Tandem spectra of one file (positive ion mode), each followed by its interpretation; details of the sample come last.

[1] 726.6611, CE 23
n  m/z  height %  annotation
1  98.899  19
2  102.128  100
3  145.813  19
4  337.850  19
5  384.990  17
6  392.166  21
7  425.361  26  C26H49O4+
8  537.489  30  C34H65O4+ (loss of C10H23NO2)
9  565.515  22
Result: Ion formula C44H88NO6+; adduct and structure open. Class: Glycerolipids. It comes off at 798 s.

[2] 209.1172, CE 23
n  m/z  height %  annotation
1  58.896  1
2  78.881  1
3  135.080  75  C9H11O+ (loss of C3H6O2)
4  149.023  2
5  209.117  100  C12H17O3+ precursor
Result: Ion formula C12H17O3+; adduct and structure open. It comes off at 803 s.

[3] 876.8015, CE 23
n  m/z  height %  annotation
1  102.128  4
2  287.851  3
3  389.223  3
4  470.459  3
5  575.504  14  C37H67O4+
6  577.519  100  C37H69O4+
7  578.521  9
8  579.200  4
9  579.531  9
10  603.533  52  C39H71O4+
Result: [M+NH4]+ of TG 52:2, C55H102O6 (rule-based lipid annotation). Sum composition; the individual chains are not resolved. It comes off at 811 s.

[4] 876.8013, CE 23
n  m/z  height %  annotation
1  133.930  4
2  198.816  4
3  445.397  4
4  575.504  13  C37H67O4+
5  576.509  4
6  577.518  100  C37H69O4+
7  579.532  12
8  603.533  61  C39H71O4+
9  604.541  4
10  664.088  4
11  694.844  4
Result: [M+NH4]+ of TG 52:2, C55H102O6 (rule-based lipid annotation). It comes off at 801 s.

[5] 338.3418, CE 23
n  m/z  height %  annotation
1  62.034  1
2  67.036  1
3  81.070  2  C6H9+
4  83.085  3  C6H11+
5  85.101  1  C6H13+
6  97.101  2  C7H13+
7  125.096  1  C8H13O+
8  135.117  1  C10H15+
9  150.128  1  C10H16N+ (loss of C12H28O)
10  163.148  2  C12H19+ (loss of C10H25NO)
11  282.278  1
12  303.305  8  C22H39+ (loss of H2O + NH3)
13  321.315  14  C22H41O+ (loss of NH3)
14  338.342  100  C22H44NO+ precursor
Result: Ion formula C22H44NO+; adduct and structure open. It comes off at 798 s.

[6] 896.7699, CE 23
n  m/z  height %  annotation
1  111.899  4
2  199.106  4
3  228.029  4
4  282.112  5  C17H16NO3+
5  304.050  4
6  316.059  4
7  337.272  6
8  569.097  4
9  597.486  10
10  599.503  100  C39H67O4+
11  601.521  16  C39H69O4+
Result: Ion C57H102NO6+, likely [M+NH4]+ of C57H98O6; structure open. Class: Glycerolipids. It comes off at 818 s.

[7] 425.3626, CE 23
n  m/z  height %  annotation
1  57.070  4  C4H9+
2  71.086  2  C5H11+
3  81.070  7  C6H9+
4  85.101  2  C6H13+
5  88.939  1
6  95.085  4  C7H11+
7  99.080  2  C6H11O+
8  109.101  2  C8H13+
9  127.112  5  C8H15O+
10  155.143  10  C10H19O+
11  183.174  2  C12H23O+
12  234.866  2
13  423.460  1
14  425.362  100  C26H49O4+ precursor
Result: Ion formula C26H49O4+; adduct and structure open. May be an in-source fragment. It comes off at 802 s.

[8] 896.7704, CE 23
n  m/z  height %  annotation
1  163.854  4
2  251.841  4
3  304.238  4
4  477.212  5
5  554.320  4
6  597.488  10  C39H65O4+
7  599.503  100  C39H67O4+
8  599.564  5
9  601.520  11  C39H69O4+
10  879.743  5  C57H99O6+ (loss of NH3)
Result: Level 3: TG 54:6 | C57H98O6 | [M+NH4]+. It comes off at 797 s.

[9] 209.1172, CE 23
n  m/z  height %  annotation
1  71.071  1
2  72.935  1
3  135.080  82  C9H11O+ (loss of C3H6O2)
4  149.023  2
5  167.086  1
6  179.901  1
7  209.117  100  C12H17O3+ precursor
Result: Ion formula C12H17O3+; adduct and structure open. It comes off at 813 s.

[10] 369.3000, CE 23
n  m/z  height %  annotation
1  57.070  12  C4H9+
2  71.085  1  C5H11+
3  81.070  8  C6H9+
4  99.080  3  C6H11O+
5  104.041  1
6  109.101  3  C8H13+
7  127.112  26  C8H15O+
8  145.122  1
9  155.143  1  C10H19O+
10  177.009  1
11  225.185  1  C14H25O2+ (loss of C8H16O2)
12  296.865  1
13  327.078  1
14  369.300  100  C22H41O4+ precursor
Result: Ion formula C22H41O4+; adduct and structure open. Class: Fatty Acyls. May be an in-source fragment. It comes off at 796 s.

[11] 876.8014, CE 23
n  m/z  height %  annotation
1  102.128  5  C6H16N+
2  278.743  5
3  374.911  4
4  407.109  3
5  575.505  11  C37H67O4+
6  577.518  100  C37H69O4+
7  578.524  8
8  579.535  7  C37H71O4+
9  602.524  6
10  603.533  58  C39H71O4+
11  844.297  4
Result: [M+NH4]+ of TG 52:2, C55H102O6 (rule-based lipid annotation). It comes off at 822 s.

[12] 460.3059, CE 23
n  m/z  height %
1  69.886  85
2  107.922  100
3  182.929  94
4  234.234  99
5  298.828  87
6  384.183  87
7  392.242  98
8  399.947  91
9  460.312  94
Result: Unassigned. It comes off at 801 s.

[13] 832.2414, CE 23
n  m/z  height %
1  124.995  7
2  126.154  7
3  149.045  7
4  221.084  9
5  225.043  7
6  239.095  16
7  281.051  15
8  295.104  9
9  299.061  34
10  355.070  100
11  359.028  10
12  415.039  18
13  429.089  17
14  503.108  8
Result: Unassigned. It comes off at 815 s.

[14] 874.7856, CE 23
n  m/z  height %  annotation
1  102.128  10
2  225.789  8
3  239.237  7  C16H31O+
4  261.162  8
5  575.502  100  C37H67O4+
6  576.508  10
7  577.518  99  C37H69O4+
8  589.519  10  C38H69O4+
9  601.517  86
10  716.096  9
11  814.199  9
Result: Ion formula C55H104NO6+; adduct and structure open. Class: Glycerolipids. It comes off at 800 s.

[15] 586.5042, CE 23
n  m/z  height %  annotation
1  63.987  12
2  69.949  12
3  89.060  24
4  133.086  46
5  177.114  10
6  178.211  11
7  208.877  13
8  369.301  23
9  397.331  100  C24H45O4+ (loss of C10H23NO2)
10  425.362  92  C26H49O4+ (loss of C8H19NO2)
11  569.425  35
Result: Best ion formula, uncertain: C34H68NO6+. It comes off at 806 s.

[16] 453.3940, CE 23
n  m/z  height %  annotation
1  57.070  4  C4H9+
2  81.070  10  C6H9+
3  115.975  3
4  155.143  4  C10H19O+
5  183.174  6  C12H23O+
6  252.201  3
7  453.394  100  C28H53O4+ precursor
Result: Ion formula C28H53O4+; adduct and structure open. It comes off at 812 s.

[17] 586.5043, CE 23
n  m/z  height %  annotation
1  89.060  28
2  108.088  11
3  133.086  27
4  166.945  12
5  177.112  15
6  369.299  19  C22H41O4+
7  397.331  86  C24H45O4+ (loss of C10H23NO2)
8  415.254  12
9  425.362  100  C26H49O4+ (loss of C8H19NO2)
10  519.896  13
Result: Best ion formula, uncertain: C34H68NO6+. It comes off at 816 s.

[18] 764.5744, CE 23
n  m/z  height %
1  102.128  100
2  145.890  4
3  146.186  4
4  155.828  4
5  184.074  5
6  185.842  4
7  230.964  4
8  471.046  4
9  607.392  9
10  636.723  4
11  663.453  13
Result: Unassigned. It comes off at 802 s.

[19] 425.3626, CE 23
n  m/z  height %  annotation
1  57.070  5  C4H9+
2  71.085  3  C5H11+
3  81.070  9  C6H9+
4  83.085  2  C6H11+
5  85.101  2  C6H13+
6  95.085  3  C7H11+
7  99.080  2  C6H11O+
8  109.101  2  C8H13+
9  127.112  6  C8H15O+
10  155.143  12  C10H19O+
11  183.175  4  C12H23O+
12  231.922  1
13  293.059  1
14  425.362  100  C26H49O4+ precursor
Result: Ion formula C26H49O4+; adduct and structure open. May be an in-source fragment. It comes off at 823 s.

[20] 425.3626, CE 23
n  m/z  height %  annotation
1  57.070  3  C4H9+
2  71.086  3  C5H11+
3  74.965  2
4  81.070  6  C6H9+
5  95.085  2  C7H11+
6  99.081  2  C6H11O+
7  127.112  5  C8H15O+
8  137.132  2  C10H17+
9  148.945  1
10  155.143  10  C10H19O+
11  171.001  2
12  183.174  3  C12H23O+
13  202.066  2
14  425.362  100  C26H49O4+ precursor
Result: Ion formula C26H49O4+; adduct and structure open. May be an in-source fragment. It comes off at 813 s.

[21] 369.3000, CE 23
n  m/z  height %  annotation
1  57.070  10  C4H9+
2  67.054  1  C5H7+
3  71.086  1
4  81.070  9  C6H9+
5  99.080  3  C6H11O+
6  109.101  3  C8H13+
7  127.112  23  C8H15O+
8  145.122  1  C8H17O2+
9  155.143  1  C10H19O+
10  200.791  1
11  225.185  2  C14H25O2+ (loss of C8H16O2)
12  277.067  1
13  369.300  100  C22H41O4+ precursor
Result: Ion formula C22H41O4+; adduct and structure open. Class: Fatty Acyls. It comes off at 817 s.

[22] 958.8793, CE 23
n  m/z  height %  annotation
1  102.128  100
2  131.828  9
3  182.948  8
4  195.919  10
5  291.216  11  C15H31O5+
6  571.566  10  C36H75O4+
7  601.520  18  C39H69O4+
8  661.613  20  C43H81O4+
9  673.614  9  C44H81O4+
Result: Ion formula C61H116NO6+; adduct and structure open. Class: Glycerolipids. It comes off at 802 s.

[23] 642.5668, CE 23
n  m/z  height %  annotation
1  73.086  22
2  102.128  97
3  128.059  23
4  137.905  24
5  191.107  39  C12H15O2+
6  263.220  24
7  397.332  65  C24H45O4+
8  425.362  45  C26H49O4+
9  453.393  100  C28H53O4+ (loss of C10H23NO2)
10  475.251  30
11  481.425  99  C30H57O4+ (loss of C8H19NO2)
12  546.422  28
Result: Ion formula C38H76NO6+; adduct and structure open. Class: Glycerolipids. It comes off at 818 s.

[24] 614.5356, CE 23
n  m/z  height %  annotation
1  119.989  16
2  133.086  26
3  208.900  15
4  358.067  19
5  369.298  18
6  397.331  36  C24H45O4+
7  398.229  18
8  415.254  24
9  425.362  100  C26H49O4+ (loss of C10H23NO2)
10  453.394  65  C28H53O4+ (loss of C8H19NO2)
Result: Ion C36H72NO6+, likely [M+NH4]+ of C36H68O6; structure open. Class: Glycerolipids. It comes off at 814 s.

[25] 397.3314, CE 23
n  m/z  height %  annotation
1  57.070  8  C4H9+
2  60.958  1
3  71.086  2  C5H11+
4  81.070  8  C6H9+
5  85.101  1  C6H13+
6  95.086  2  C7H11+
7  99.080  3  C6H11O+
8  109.101  2  C8H13+
9  127.112  12  C8H15O+
10  134.117  1
11  137.133  1  C10H17+
12  155.143  8  C10H19O+
13  382.780  1
14  397.331  100  C24H45O4+ precursor
Result: Ion formula C24H45O4+; adduct and structure open. Class: Fatty Acyls. May be an in-source fragment. It comes off at 805 s.

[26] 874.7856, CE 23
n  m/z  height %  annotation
1  101.955  9
2  136.970  9
3  145.042  7
4  295.677  7
5  327.130  8
6  446.092  7
7  575.503  100  C37H67O4+
8  576.508  13
9  577.518  71  C37H69O4+
10  601.518  63  C39H69O4+
11  603.534  11  C39H71O4+
12  805.500  10
Result: Level 3: TG 52:3 | C55H100O6 | [M+NH4]+. Only the total of carbons and double bonds is known. It comes off at 811 s.

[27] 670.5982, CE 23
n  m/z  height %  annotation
1  102.128  100
2  127.113  16
3  191.945  17
4  297.030  21
5  397.333  21
6  425.362  25  C26H49O4+
7  481.423  80
8  509.455  73  C32H61O4+ (loss of C8H19NO2)
9  552.288  17
Result: Ion formula C40H80NO6+; adduct and structure open. Class: Glycerolipids. It comes off at 815 s.

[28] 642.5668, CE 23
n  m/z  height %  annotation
1  102.128  27
2  191.106  29  C12H15O2+
3  200.853  18
4  202.826  18
5  387.271  18
6  397.330  45  C24H45O4+
7  405.861  18
8  425.363  65  C26H49O4+
9  453.394  100  C28H53O4+ (loss of C10H23NO2)
10  481.424  94  C30H57O4+ (loss of C8H19NO2)
11  536.721  17
Result: Ion formula C38H76NO6+; adduct and structure open. Class: Glycerolipids. It comes off at 796 s.

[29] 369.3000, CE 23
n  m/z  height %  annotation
1  57.070  14  C4H9+
2  71.085  2  C5H11+
3  74.981  1
4  81.070  6  C6H9+
5  83.086  1
6  99.080  3  C6H11O+
7  109.101  3  C8H13+
8  127.112  26  C8H15O+
9  145.122  1  C8H17O2+
10  155.143  2  C10H19O+
11  200.219  1
12  369.300  100  C22H41O4+ precursor
Result: Ion formula C22H41O4+; adduct and structure open. Class: Fatty Acyls. It comes off at 806 s.

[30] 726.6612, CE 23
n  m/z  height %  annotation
1  102.128  100
2  269.731  19
3  355.393  30  C24H51O+
4  395.466  25
5  718.061  26
Result: Ion formula C44H88NO6+; adduct and structure open. It comes off at 808 s.

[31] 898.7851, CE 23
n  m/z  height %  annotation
1  293.073  5
2  301.763  5
3  540.774  5
4  599.503  78  C39H67O4+
5  600.506  6
6  601.518  100  C39H69O4+
7  602.524  6
8  603.537  13
9  642.226  5
10  658.655  5
11  805.769  5
12  881.755  10
Result: Level 3: TG 54:5 | C57H100O6 | [M+NH4]+. Only the total of carbons and double bonds is known. It comes off at 822 s.

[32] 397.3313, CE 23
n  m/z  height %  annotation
1  57.070  7  C4H9+
2  67.054  1  C5H7+
3  71.085  3  C5H11+
4  81.070  10  C6H9+
5  85.101  2  C6H13+
6  95.085  3  C7H11+
7  99.081  3  C6H11O+
8  109.101  1  C8H13+
9  127.112  11  C8H15O+
10  137.133  2  C10H17+
11  155.143  10  C10H19O+
12  355.006  1
13  380.352  1
14  397.331  100  C24H45O4+ precursor
Result: Ion formula C24H45O4+; adduct and structure open. Class: Fatty Acyls. It comes off at 816 s.

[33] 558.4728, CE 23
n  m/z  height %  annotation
1  74.087  16
2  127.112  18  C8H15O+
3  133.086  25
4  178.835  17
5  248.782  20
6  259.228  24  C18H29N+•
7  293.699  21
8  369.299  48  C22H41O4+ (loss of C10H23NO2)
9  397.331  100  C24H45O4+ (loss of C8H19NO2)
Result: Ion formula C32H64NO6+; adduct and structure open. Class: Glycerolipids. It comes off at 800 s.

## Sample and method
Source: Homo sapiens
Instrument: Thermo Orbitrap Exploris 240
Strain: HFF-hTERT fibroblasts
Material: cultured fibroblast cells
Treatment: mock infection
Time: 72 hours post infection
This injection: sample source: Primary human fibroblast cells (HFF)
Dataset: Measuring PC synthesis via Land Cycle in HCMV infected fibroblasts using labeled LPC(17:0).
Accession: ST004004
